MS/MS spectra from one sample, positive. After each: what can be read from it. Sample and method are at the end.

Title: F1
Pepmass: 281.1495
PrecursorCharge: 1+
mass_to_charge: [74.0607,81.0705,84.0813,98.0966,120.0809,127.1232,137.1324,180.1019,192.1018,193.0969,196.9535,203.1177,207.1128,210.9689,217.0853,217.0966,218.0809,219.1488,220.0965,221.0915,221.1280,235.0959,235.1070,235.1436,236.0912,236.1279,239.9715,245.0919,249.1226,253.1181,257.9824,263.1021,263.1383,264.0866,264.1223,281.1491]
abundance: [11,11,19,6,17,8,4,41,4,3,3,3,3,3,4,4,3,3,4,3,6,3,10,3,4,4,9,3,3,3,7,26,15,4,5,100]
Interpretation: Likely formula C14H20N2O4 ([M+H]+, ion C14H21N2O4+). Likely class: Carboxylic acids and derivatives. Retention 2.6 min.
Assigned peaks: 281.1491 = C14H21N2O4+ (precursor) | 253.1181 = C12H17N2O4+ (C2H4 lost) | 236.1279 = C13H18NO3+ (CH3NO lost) | 221.1280 = C12H17N2O2+ (C2H4O2 lost) | 220.0965 = C12H14NO3+ (C2H7NO lost) | 219.1488 = C13H19N2O+ (CH2O3 lost) | 218.0809 = C12H12NO3+ (C2H9NO lost) | 217.0966 = C12H13N2O2+ (C2H8O2 lost) | 207.1128 = C11H15N2O2+ (C3H6O2 lost) | 203.1177 = C12H15N2O+ (C2H6O3 lost) | 193.0969 = C10H13N2O2+ (C4H8O2 lost) | 192.1018 = C11H14NO2+ (C3H7NO2 lost) | 180.1019 = C10H14NO2+ (C4H7NO2 lost) | 137.1324 = C10H17+ (C4H4N2O4 lost) | 127.1232 = C7H15N2+ (C7H6O4 lost) | 120.0809 = C8H10N+ (C6H11NO4 lost) | 98.0966 = C6H12N+ (C8H9NO4 lost) | 84.0813 = C5H10N+ (C9H11NO4 lost) | 81.0705 = C6H9+ | 74.0607 = C3H8NO+
Possible structures for C14H20N2O4 [M+H]+ (probability): COC(=O)C(Cc1ccccc1)NC(=O)C(N)C(C)O (in silico) (0.12) | none of these (0.88)

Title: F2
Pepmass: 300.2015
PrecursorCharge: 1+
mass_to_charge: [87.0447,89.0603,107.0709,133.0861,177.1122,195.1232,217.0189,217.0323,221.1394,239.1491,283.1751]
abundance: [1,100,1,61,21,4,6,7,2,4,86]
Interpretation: [M+NH4]+ of C12H26O7: Hexaethylene glycol, OCCOCCOCCOCCOCCOCCO. Likely class: Organooxygen compounds. Retention 2.7 min.
Assigned peaks: 283.1751 = C12H27O7+ (NH3 lost) | 195.1232 = C8H19O5+ (C4H11NO2 lost) | 133.0861 = C6H13O3+ (C6H17NO4 lost) | 89.0603 = C4H9O2+
Possible structures for C12H26O7 [M+NH4]+ (probability): Hexaethylene glycol, OCCOCCOCCOCCOCCOCCO (0.94) | none of these (0.06)

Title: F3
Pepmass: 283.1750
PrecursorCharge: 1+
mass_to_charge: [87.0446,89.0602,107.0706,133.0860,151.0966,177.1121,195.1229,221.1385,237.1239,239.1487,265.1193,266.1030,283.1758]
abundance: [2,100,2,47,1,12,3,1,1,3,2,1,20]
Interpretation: [M+H]+, C12H26O7, OCCOCCOCCOCCOCCOCCO, Hexaethylene glycol [level 2]. (Organic oxygen compounds > Organooxygen compounds). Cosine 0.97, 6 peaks. May be an in-source fragment of F2. Retention 2.7 min.
Assigned peaks: 283.1758 = C12H27O7+ (precursor) | 239.1487 = C10H23O6+ (C2H4O lost) | 195.1229 = C8H19O5+ (C4H8O2 lost) | 177.1121 = C8H17O4+ (C4H10O3 lost) | 151.0966 = C6H15O4+ (C6H12O3 lost) | 133.0860 = C6H13O3+ (C6H14O4 lost) | 89.0602 = C4H9O2+ (C8H18O5 lost) | 87.0446 = C4H7O2+ (C8H20O5 lost)

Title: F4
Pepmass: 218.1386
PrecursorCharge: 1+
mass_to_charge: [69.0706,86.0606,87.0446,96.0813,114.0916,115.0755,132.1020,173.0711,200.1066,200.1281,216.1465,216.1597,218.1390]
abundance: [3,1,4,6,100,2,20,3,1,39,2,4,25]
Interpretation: The ion is C10H20NO4+. Retention 2.7 min.
Assigned peaks: 218.1390 = C10H20NO4+ (precursor) | 200.1281 = C10H18NO3+ (H2O lost) | 132.1020 = C6H14NO2+ (C4H6O2 lost) | 114.0916 = C6H12NO+ (C4H8O3 lost) | 96.0813 = C6H10N+ (C4H10O4 lost) | 87.0446 = C4H7O2+ (C6H13NO2 lost)

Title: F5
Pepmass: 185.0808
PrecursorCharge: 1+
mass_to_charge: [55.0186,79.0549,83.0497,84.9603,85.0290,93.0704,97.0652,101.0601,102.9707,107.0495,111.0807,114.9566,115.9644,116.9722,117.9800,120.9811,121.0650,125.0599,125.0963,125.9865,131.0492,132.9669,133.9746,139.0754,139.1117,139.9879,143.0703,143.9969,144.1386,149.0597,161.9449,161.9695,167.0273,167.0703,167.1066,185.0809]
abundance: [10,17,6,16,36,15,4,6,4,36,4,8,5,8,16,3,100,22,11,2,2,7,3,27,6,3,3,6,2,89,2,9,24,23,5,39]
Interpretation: The ion is C9H13O4+. Retention 2.8 min.
Assigned peaks: 185.0809 = C9H13O4+ (precursor) | 167.0703 = C9H11O3+ (H2O lost) | 149.0597 = C9H9O2+ (2 H2O lost) | 139.0754 = C8H11O2+ (CH2O2 lost) | 125.0599 = C7H9O2+ (C2H4O2 lost) | 121.0650 = C8H9O+ (CH2O2 + H2O lost) | 107.0495 = C7H7O+ (C2H6O3 lost) | 101.0601 = C5H9O2+ (C4H4O2 lost) | 97.0652 = C6H9O+ (C3H4O3 lost) | 93.0704 = C7H9+ (C2H4O4 lost) | 85.0290 = C4H5O2+ (C5H8O2 lost) | 83.0497 = C5H7O+ (C4H6O3 lost) | 79.0549 = C6H7+ (C3H6O4 lost) | 55.0186 = C3H3O+ (C6H10O3 lost)

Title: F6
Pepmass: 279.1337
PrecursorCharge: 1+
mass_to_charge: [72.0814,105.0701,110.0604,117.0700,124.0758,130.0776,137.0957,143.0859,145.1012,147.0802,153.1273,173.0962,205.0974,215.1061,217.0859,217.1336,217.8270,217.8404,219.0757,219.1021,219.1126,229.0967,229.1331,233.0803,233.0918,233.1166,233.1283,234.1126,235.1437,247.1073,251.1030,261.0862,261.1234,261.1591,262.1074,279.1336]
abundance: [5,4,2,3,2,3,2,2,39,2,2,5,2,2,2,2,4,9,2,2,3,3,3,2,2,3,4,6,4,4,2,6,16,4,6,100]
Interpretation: Tentative composition C14H19N2O4+. Retention 2.8 min.
Assigned peaks: 279.1336 = C14H19N2O4+ (precursor) | 262.1074 = C14H16NO4+ (NH3 lost) | 261.1234 = C14H17N2O3+ (H2O lost) | 251.1030 = C12H15N2O4+ (C2H4 lost) | 247.1073 = C13H15N2O3+ (CH4O lost) | 235.1437 = C13H19N2O2+ (CO2 lost) | 234.1126 = C13H16NO3+ (CH3NO lost) | 233.1283 = C13H17N2O2+ (CH2O2 lost) | 233.0918 = C12H13N2O3+ (C2H6O lost) | 233.0803 = C13H13O4+ (CH6N2 lost) | 229.0967 = C13H13N2O2+ (CH6O2 lost) | 219.1126 = C12H15N2O2+ (C2H4O2 lost) | 219.1021 = C13H15O3+ (CH4N2O lost) | 217.1336 = C13H17N2O+ (CH2O3 lost) | 217.0859 = C13H13O3+ (CH6N2O lost) | 205.0974 = C11H13N2O2+ (C3H6O2 lost) | 173.0962 = C12H13O+ (C2H6N2O3 lost) | 153.1273 = C10H17O+ (C4H2N2O3 lost) | 147.0802 = C10H11O+ (C4H8N2O3 lost) | 145.1012 = C11H13+ (C3H6N2O4 lost) | 143.0859 = C11H11+ (C3H8N2O4 lost) | 137.0957 = C9H13O+ (C5H6N2O3 lost) | 124.0758 = C7H10NO+ (C7H9NO3 lost) | 117.0700 = C9H9+ (C5H10N2O4 lost) | 110.0604 = C6H8NO+ (C8H11NO3 lost) | 105.0701 = C8H9+ (C6H10N2O4 lost) | 72.0814 = C4H10N+

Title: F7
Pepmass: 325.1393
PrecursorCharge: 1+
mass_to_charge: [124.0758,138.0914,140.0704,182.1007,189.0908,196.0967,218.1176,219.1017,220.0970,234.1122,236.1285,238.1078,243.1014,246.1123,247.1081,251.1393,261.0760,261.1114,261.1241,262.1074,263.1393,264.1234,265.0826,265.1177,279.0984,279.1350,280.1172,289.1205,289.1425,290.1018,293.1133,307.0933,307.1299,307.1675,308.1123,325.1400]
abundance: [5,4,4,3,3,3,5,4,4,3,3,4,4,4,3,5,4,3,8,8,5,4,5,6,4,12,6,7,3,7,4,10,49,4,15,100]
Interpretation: Likely formula C15H20N2O6 ([M+H]+, ion C15H21N2O6+). Retention 2.9 min.
Assigned peaks: 325.1400 = C15H21N2O6+ (precursor) | 308.1123 = C15H18NO6+ (NH3 lost) | 307.1299 = C15H19N2O5+ (H2O lost) | 293.1133 = C14H17N2O5+ (CH4O lost) | 290.1018 = C15H16NO5+ (H2O + NH3 lost) | 279.1350 = C14H19N2O4+ (CH2O2 lost) | 279.0984 = C13H15N2O5+ (C2H6O lost) | 265.1177 = C13H17N2O4+ (C2H4O2 lost) | 265.0826 = C12H13N2O5+ (C3H8O lost) | 264.1234 = C14H18NO4+ (CH3NO2 lost) | 263.1393 = C14H19N2O3+ (CH2O3 lost) | 262.1074 = C14H16NO4+ (CH5NO2 lost) | 261.1241 = C14H17N2O3+ (CH2O2 + H2O lost) | 261.0760 = C14H13O5+ (CH8N2O lost) | 251.1393 = C13H19N2O3+ (C2H2O3 lost) | 247.1081 = C13H15N2O3+ (C2H6O3 lost) | 246.1123 = C14H16NO3+ (CH5NO3 lost) | 238.1078 = C12H16NO4+ (C3H5NO2 lost) | 236.1285 = C13H18NO3+ (C2H3NO3 lost) | 234.1122 = C13H16NO3+ (C2H5NO3 lost) | 220.0970 = C12H14NO3+ (C3H7NO3 lost) | 219.1017 = C13H15O3+ (C2H6N2O3 lost) | 218.1176 = C13H16NO2+ (C2H5NO4 lost) | 196.0967 = C10H14NO3+ (C5H7NO3 lost) | 189.0908 = C12H13O2+ (C3H8N2O4 lost) | 140.0704 = C7H10NO2+ (C8H11NO4 lost) | 138.0914 = C8H12NO+ (C7H9NO5 lost) | 124.0758 = C7H10NO+

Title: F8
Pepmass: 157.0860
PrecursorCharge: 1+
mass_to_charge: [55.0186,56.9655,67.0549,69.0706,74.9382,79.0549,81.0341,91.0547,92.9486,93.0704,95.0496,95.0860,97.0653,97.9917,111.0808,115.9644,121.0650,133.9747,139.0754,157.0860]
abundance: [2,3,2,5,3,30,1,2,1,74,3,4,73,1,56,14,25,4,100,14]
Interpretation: The ion is C8H13O3+. Retention 2.9 min.
Assigned peaks: 157.0860 = C8H13O3+ (precursor) | 139.0754 = C8H11O2+ (H2O lost) | 121.0650 = C8H9O+ (2 H2O lost) | 111.0808 = C7H11O+ (CH2O2 lost) | 97.0653 = C6H9O+ (C2H4O2 lost) | 95.0860 = C7H11+ (CH2O3 lost) | 93.0704 = C7H9+ (CH2O2 + H2O lost) | 79.0549 = C6H7+ (C2H6O3 lost) | 69.0706 = C5H9+ (C3H4O3 lost)

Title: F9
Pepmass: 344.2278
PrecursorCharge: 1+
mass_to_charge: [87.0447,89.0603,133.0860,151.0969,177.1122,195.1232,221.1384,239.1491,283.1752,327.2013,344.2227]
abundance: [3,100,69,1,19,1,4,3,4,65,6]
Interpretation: [M+NH4]+ of C14H30O8: heptaethylene glycol, OCCOCCOCCOCCOCCOCCOCCO. Likely class: Organooxygen compounds. Retention 3.0 min.
Assigned peaks: 327.2013 = C14H31O8+ (NH3 lost) | 177.1122 = C8H17O4+ (C6H17NO4 lost) | 133.0860 = C6H13O3+ | 89.0603 = C4H9O2+
Possible structures for C14H30O8 [M+NH4]+ (probability): heptaethylene glycol, OCCOCCOCCOCCOCCOCCOCCO (0.96) | none of these (0.04)

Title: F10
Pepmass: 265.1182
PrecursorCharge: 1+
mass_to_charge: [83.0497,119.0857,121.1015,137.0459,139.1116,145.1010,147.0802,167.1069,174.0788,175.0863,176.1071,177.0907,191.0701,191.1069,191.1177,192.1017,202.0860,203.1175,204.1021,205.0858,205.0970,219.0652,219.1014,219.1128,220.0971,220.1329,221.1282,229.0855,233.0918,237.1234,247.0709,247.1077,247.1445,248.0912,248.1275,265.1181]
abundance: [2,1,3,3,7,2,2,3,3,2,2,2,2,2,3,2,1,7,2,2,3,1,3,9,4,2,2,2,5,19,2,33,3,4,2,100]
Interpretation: Likely formula C13H16N2O4 ([M+H]+, ion C13H17N2O4+). Retention 3.0 min.
Assigned peaks: 265.1181 = C13H17N2O4+ (precursor) | 248.0912 = C13H14NO4+ (NH3 lost) | 247.1077 = C13H15N2O3+ (H2O lost) | 237.1234 = C12H17N2O3+ (CO lost) | 233.0918 = C12H13N2O3+ (CH4O lost) | 221.1282 = C12H17N2O2+ (CO2 lost) | 220.0971 = C12H14NO3+ (CH3NO lost) | 219.1128 = C12H15N2O2+ (CH2O2 lost) | 219.0652 = C12H11O4+ (CH6N2 lost) | 205.0970 = C11H13N2O2+ (C2H4O2 lost) | 205.0858 = C12H13O3+ (CH4N2O lost) | 204.1021 = C12H14NO2+ (CH3NO2 lost) | 203.1175 = C12H15N2O+ (CH2O3 lost) | 202.0860 = C12H12NO2+ (CH5NO2 lost) | 192.1017 = C11H14NO2+ (C2H3NO2 lost) | 191.1177 = C11H15N2O+ (C2H2O3 lost) | 191.1069 = C12H15O2+ (CH2N2O2 lost) | 191.0701 = C11H11O3+ (C2H6N2O lost) | 177.0907 = C11H13O2+ (C2H4N2O2 lost) | 176.1071 = C11H14NO+ (C2H3NO3 lost) | 175.0863 = C10H11N2O+ (C3H6O3 lost) | 167.1069 = C10H15O2+ (C3H2N2O2 lost) | 147.0802 = C10H11O+ (C3H6N2O3 lost) | 145.1010 = C11H13+ (C2H4N2O4 lost) | 139.1116 = C9H15O+ (C4H2N2O3 lost) | 121.1015 = C9H13+ (C4H4N2O4 lost) | 119.0857 = C9H11+ (C4H6N2O4 lost) | 83.0497 = C5H7O+ (C8H10N2O3 lost)

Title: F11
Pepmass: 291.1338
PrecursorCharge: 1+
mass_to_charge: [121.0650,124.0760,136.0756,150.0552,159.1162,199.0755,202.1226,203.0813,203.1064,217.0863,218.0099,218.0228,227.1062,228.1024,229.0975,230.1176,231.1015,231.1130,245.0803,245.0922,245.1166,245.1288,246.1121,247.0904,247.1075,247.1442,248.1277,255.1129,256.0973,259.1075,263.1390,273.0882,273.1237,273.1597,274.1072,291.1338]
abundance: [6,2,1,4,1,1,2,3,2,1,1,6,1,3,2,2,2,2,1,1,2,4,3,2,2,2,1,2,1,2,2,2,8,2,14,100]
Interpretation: The ion is C15H19N2O4+. May be an in-source fragment. Retention 3.1 min.
Assigned peaks: 291.1338 = C15H19N2O4+ (precursor) | 274.1072 = C15H16NO4+ (NH3 lost) | 273.1237 = C15H17N2O3+ (H2O lost) | 263.1390 = C14H19N2O3+ (CO lost) | 259.1075 = C14H15N2O3+ (CH4O lost) | 256.0973 = C15H14NO3+ (H2O + NH3 lost) | 255.1129 = C15H15N2O2+ (2 H2O lost) | 248.1277 = C14H18NO3+ (HNCO lost) | 247.1442 = C14H19N2O2+ (CO2 lost) | 247.1075 = C13H15N2O3+ (C2H4O lost) | 246.1121 = C14H16NO3+ (CH3NO lost) | 245.1288 = C14H17N2O2+ (CH2O2 lost) | 245.0922 = C13H13N2O3+ (C2H6O lost) | 245.0803 = C14H13O4+ (CH6N2 lost) | 231.1130 = C13H15N2O2+ (C2H4O2 lost) | 231.1015 = C14H15O3+ (CH4N2O lost) | 230.1176 = C14H16NO2+ (CH3NO2 lost) | 229.0975 = C13H13N2O2+ (C2H6O2 lost) | 228.1024 = C14H14NO2+ (CH5NO2 lost) | 217.0863 = C13H13O3+ (C2H6N2O lost) | 203.1064 = C13H15O2+ (C2H4N2O2 lost) | 203.0813 = C11H11N2O2+ (C4H8O2 lost) | 202.1226 = C13H16NO+ (C2H3NO3 lost) | 199.0755 = C13H11O2+ (C2H8N2O2 lost) | 159.1162 = C12H15+ (C3H4N2O4 lost) | 150.0552 = C8H8NO2+ (C7H11NO2 lost) | 136.0756 = C8H10NO+ (C7H9NO3 lost) | 124.0760 = C7H10NO+ (C8H9NO3 lost) | 121.0650 = C8H9O+ (C7H10N2O3 lost)

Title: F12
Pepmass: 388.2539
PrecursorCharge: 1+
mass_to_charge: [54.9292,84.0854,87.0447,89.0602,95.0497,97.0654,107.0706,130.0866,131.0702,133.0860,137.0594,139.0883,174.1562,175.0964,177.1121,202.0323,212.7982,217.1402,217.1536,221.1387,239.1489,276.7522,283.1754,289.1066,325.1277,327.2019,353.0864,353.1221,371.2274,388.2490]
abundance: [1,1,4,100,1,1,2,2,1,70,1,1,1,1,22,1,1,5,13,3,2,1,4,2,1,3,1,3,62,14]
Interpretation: [M+NH4]+ of C16H34O9: Octaethylene glycol, OCCOCCOCCOCCOCCOCCOCCOCCO. Likely class: Organooxygen compounds. Retention 3.2 min.
Assigned peaks: 371.2274 = C16H35O9+ (NH3 lost) | 283.1754 = C12H27O7+ (C4H11NO2 lost) | 177.1121 = C8H17O4+ | 133.0860 = C6H13O3+ | 89.0602 = C4H9O2+
Possible structures for C16H34O9 [M+NH4]+ (probability): Octaethylene glycol, OCCOCCOCCOCCOCCOCCOCCOCCO (0.91) | none of these (0.09)

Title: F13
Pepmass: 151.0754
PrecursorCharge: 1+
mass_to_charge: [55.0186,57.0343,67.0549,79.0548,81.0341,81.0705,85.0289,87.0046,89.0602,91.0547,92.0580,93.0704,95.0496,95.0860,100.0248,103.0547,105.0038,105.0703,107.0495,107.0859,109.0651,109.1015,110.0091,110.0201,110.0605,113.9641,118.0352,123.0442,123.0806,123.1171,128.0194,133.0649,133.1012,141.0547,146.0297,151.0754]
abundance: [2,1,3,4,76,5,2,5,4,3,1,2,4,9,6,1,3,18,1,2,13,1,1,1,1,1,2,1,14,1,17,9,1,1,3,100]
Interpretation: The ion is C9H11O2+. Retention 3.3 min.
Assigned peaks: 151.0754 = C9H11O2+ (precursor) | 133.0649 = C9H9O+ (H2O lost) | 123.0806 = C8H11O+ (CO lost) | 109.0651 = C7H9O+ (C2H2O lost) | 105.0703 = C8H9+ (CH2O2 lost) | 95.0860 = C7H11+ (C2O2 lost) | 95.0496 = C6H7O+ (C3H4O lost) | 81.0705 = C6H9+ (C3H2O2 lost) | 81.0341 = C5H5O+ (C4H6O lost) | 79.0548 = C6H7+ (C3H4O2 lost) | 67.0549 = C5H7+ (C4H4O2 lost)

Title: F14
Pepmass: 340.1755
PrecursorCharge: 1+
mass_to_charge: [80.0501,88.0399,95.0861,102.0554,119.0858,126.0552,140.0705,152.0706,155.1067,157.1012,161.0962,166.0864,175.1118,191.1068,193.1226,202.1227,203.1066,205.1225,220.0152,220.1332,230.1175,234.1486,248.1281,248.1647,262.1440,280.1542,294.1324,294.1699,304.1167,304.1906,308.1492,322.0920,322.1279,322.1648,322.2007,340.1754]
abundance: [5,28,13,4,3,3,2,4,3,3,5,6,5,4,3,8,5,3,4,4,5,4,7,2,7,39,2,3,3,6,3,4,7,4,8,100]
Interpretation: Likely formula C17H25NO6 ([M+H]+, ion C17H26NO6+). Likely class: Carboxylic acids and derivatives. Retention 3.3 min.
Assigned peaks: 340.1754 = C17H26NO6+ (precursor) | 322.1648 = C17H24NO5+ (H2O lost) | 308.1492 = C16H22NO5+ (CH4O lost) | 294.1699 = C16H24NO4+ (CH2O2 lost) | 280.1542 = C15H22NO4+ (C2H4O2 lost) | 262.1440 = C15H20NO3+ (C2H6O3 lost) | 248.1647 = C15H22NO2+ (C2H4O4 lost) | 248.1281 = C14H18NO3+ (C3H8O3 lost) | 234.1486 = C14H20NO2+ (C3H6O4 lost) | 230.1175 = C14H16NO2+ (C3H10O4 lost) | 220.1332 = C13H18NO2+ (C4H8O4 lost) | 205.1225 = C13H17O2+ (C4H9NO4 lost) | 203.1066 = C13H15O2+ (C4H11NO4 lost) | 202.1227 = C13H16NO+ (C4H10O5 lost) | 193.1226 = C12H17O2+ (C5H9NO4 lost) | 191.1068 = C12H15O2+ (C5H11NO4 lost) | 175.1118 = C12H15O+ (C5H11NO5 lost) | 166.0864 = C9H12NO2+ (C8H14O4 lost) | 161.0962 = C11H13O+ (C6H13NO5 lost) | 157.1012 = C12H13+ (C5H13NO6 lost) | 155.1067 = C9H15O2+ (C8H11NO4 lost) | 152.0706 = C8H10NO2+ (C9H16O4 lost) | 140.0705 = C7H10NO2+ | 126.0552 = C6H8NO2+ | 119.0858 = C9H11+ | 102.0554 = C4H8NO2+ | 95.0861 = C7H11+ | 88.0399 = C3H6NO2+ | 80.0501 = C5H6N+

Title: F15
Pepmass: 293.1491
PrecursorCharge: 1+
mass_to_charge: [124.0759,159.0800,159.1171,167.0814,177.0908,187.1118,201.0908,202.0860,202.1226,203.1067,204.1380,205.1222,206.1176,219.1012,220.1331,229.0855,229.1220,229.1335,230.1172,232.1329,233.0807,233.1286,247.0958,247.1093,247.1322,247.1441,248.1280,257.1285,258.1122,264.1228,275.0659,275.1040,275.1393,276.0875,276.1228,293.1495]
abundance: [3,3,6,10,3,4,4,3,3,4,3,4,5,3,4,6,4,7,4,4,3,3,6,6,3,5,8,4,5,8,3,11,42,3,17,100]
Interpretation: Likely formula C15H20N2O4 ([M+H]+, ion C15H21N2O4+). Retention 3.3 min.
Assigned peaks: 293.1495 = C15H21N2O4+ (precursor) | 276.1228 = C15H18NO4+ (NH3 lost) | 275.1393 = C15H19N2O3+ (H2O lost) | 264.1228 = C14H18NO4+ (CH3N lost) | 258.1122 = C15H16NO3+ (H2O + NH3 lost) | 257.1285 = C15H17N2O2+ (2 H2O lost) | 248.1280 = C14H18NO3+ (CH3NO lost) | 247.1441 = C14H19N2O2+ (CH2O2 lost) | 247.1093 = C13H15N2O3+ (C2H6O lost) | 233.1286 = C13H17N2O2+ (C2H4O2 lost) | 233.0807 = C13H13O4+ (C2H8N2 lost) | 232.1329 = C14H18NO2+ (CH3NO2 lost) | 230.1172 = C14H16NO2+ (CH5NO2 lost) | 229.1335 = C14H17N2O+ (CH2O2 + H2O lost) | 229.0855 = C14H13O3+ (CH8N2O lost) | 220.1331 = C13H18NO2+ (C2H3NO2 lost) | 219.1012 = C13H15O3+ (C2H6N2O lost) | 206.1176 = C12H16NO2+ (C3H5NO2 lost) | 205.1222 = C13H17O2+ (C2H4N2O2 lost) | 204.1380 = C13H18NO+ (C2H3NO3 lost) | 203.1067 = C13H15O2+ (C2H6N2O2 lost) | 202.1226 = C13H16NO+ (C2H5NO3 lost) | 202.0860 = C12H12NO2+ (C3H9NO2 lost) | 201.0908 = C13H13O2+ (C2H8N2O2 lost) | 187.1118 = C13H15O+ (C2H6N2O3 lost) | 177.0908 = C11H13O2+ (C4H8N2O2 lost) | 167.0814 = C8H11N2O2+ (C7H10O2 lost) | 159.1171 = C12H15+ (C3H6N2O4 lost) | 159.0800 = C11H11O+ (C4H10N2O3 lost) | 124.0759 = C7H10NO+ (C8H11NO3 lost)
Possible structures for C15H20N2O4 [M+H]+ (probability): Epiderstatin, CC1CC(C)C(O)=NC1=CC(=O)CC1CC(=O)N=C(O)C1 (0.19) | Bripiodionen, CC(C)C1OC(=C2C(=O)C(CC(N)=O)N=C2O)C=CC1C (0.18) | CC1(C)CC(=O)C(C(=N)CC2CC(=O)NC(=O)C2)=C(O)C1 (0.07) | CC1CC(C)C(O)=C(C(=N)CC2CC(=O)NC(=O)C2)C1=O (0.07) | none of these (0.49)

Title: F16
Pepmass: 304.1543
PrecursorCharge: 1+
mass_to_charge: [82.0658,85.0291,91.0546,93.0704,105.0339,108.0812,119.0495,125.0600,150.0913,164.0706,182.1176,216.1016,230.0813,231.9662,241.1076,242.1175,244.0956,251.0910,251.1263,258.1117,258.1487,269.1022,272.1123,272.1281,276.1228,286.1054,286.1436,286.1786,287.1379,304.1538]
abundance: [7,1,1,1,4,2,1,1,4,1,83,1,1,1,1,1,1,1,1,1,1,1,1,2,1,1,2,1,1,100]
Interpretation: [M+H]+ of Cocaine (C17H21NO4); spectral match. COC(=O)C1C(OC(=O)c2ccccc2)CC2CCC1N2C. (Benzenoids > Benzene and substituted derivatives). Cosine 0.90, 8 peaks. Retention 3.5 min.
Assigned peaks: 304.1538 = C17H22NO4+ (precursor) | 272.1281 = C16H18NO3+ (CH4O lost) | 182.1176 = C10H16NO2+ (C7H6O2 lost) | 150.0913 = C9H12NO+ (C8H10O3 lost) | 119.0495 = C8H7O+ (C9H15NO3 lost) | 108.0812 = C7H10N+ (C10H12O4 lost) | 105.0339 = C7H5O+ benzoyl | 93.0704 = C7H9+ | 91.0546 = C7H7+ | 82.0658 = C5H8N+

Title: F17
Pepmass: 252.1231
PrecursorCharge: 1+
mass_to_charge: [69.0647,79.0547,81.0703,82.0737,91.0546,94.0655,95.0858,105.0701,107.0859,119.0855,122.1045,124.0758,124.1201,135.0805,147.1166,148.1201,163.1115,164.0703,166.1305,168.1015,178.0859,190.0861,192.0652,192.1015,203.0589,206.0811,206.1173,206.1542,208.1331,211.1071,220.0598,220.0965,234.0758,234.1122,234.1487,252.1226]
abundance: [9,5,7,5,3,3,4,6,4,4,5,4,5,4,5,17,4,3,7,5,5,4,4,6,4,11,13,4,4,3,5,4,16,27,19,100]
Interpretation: The ion is C13H18NO4+. Retention 3.5 min.
Assigned peaks: 252.1226 = C13H18NO4+ (precursor) | 234.1122 = C13H16NO3+ (H2O lost) | 220.0965 = C12H14NO3+ (CH4O lost) | 208.1331 = C12H18NO2+ (CO2 lost) | 206.1173 = C12H16NO2+ (CH2O2 lost) | 206.0811 = C11H12NO3+ (C2H6O lost) | 192.1015 = C11H14NO2+ (C2H4O2 lost) | 192.0652 = C10H10NO3+ (C3H8O lost) | 190.0861 = C11H12NO2+ (C2H6O2 lost) | 178.0859 = C10H12NO2+ (C3H6O2 lost) | 168.1015 = C9H14NO2+ (C4H4O2 lost) | 164.0703 = C9H10NO2+ (C4H8O2 lost) | 163.1115 = C11H15O+ (C2H3NO3 lost) | 147.1166 = C11H15+ (C2H3NO4 lost) | 135.0805 = C9H11O+ (C4H7NO3 lost) | 124.0758 = C7H10NO+ (C6H8O3 lost) | 119.0855 = C9H11+ (C4H7NO4 lost) | 107.0859 = C8H11+ (C5H7NO4 lost) | 105.0701 = C8H9+ (C5H9NO4 lost) | 95.0858 = C7H11+ (C6H7NO4 lost) | 94.0655 = C6H8N+ (C7H10O4 lost) | 91.0546 = C7H7+ (C6H11NO4 lost) | 81.0703 = C6H9+ (C7H9NO4 lost) | 79.0547 = C6H7+ (C7H11NO4 lost)

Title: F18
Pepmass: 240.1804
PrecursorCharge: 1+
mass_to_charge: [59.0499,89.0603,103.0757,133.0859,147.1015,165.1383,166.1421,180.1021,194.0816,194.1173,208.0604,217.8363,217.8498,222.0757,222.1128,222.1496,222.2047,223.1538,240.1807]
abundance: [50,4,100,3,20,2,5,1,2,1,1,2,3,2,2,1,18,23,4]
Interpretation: [M+NH4]+ of C10H22O5: Tetraglyme, COCCOCCOCCOCCOC. Likely class: Organooxygen compounds. Retention 3.5 min.
Assigned peaks: 240.1807 = C10H26NO5+ (precursor) | 223.1538 = C10H23O5+ (NH3 lost) | 147.1015 = C7H15O3+ (C3H11NO2 lost) | 103.0757 = C5H11O2+ (C5H15NO3 lost) | 59.0499 = C3H7O+ (C7H19NO4 lost)
Possible structures for C10H22O5 [M+NH4]+ (probability): Tetraglyme, COCCOCCOCCOCCOC (0.97) | none of these (0.03)

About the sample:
Source given for the study: environmental samples
Study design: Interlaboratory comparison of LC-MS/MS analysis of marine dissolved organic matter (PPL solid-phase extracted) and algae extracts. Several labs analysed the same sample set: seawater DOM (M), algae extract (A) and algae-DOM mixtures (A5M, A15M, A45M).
This injection: extract: PPL solid-phase extraction; method: laboratory 8; material: algae extract 45% in marine DOM
Data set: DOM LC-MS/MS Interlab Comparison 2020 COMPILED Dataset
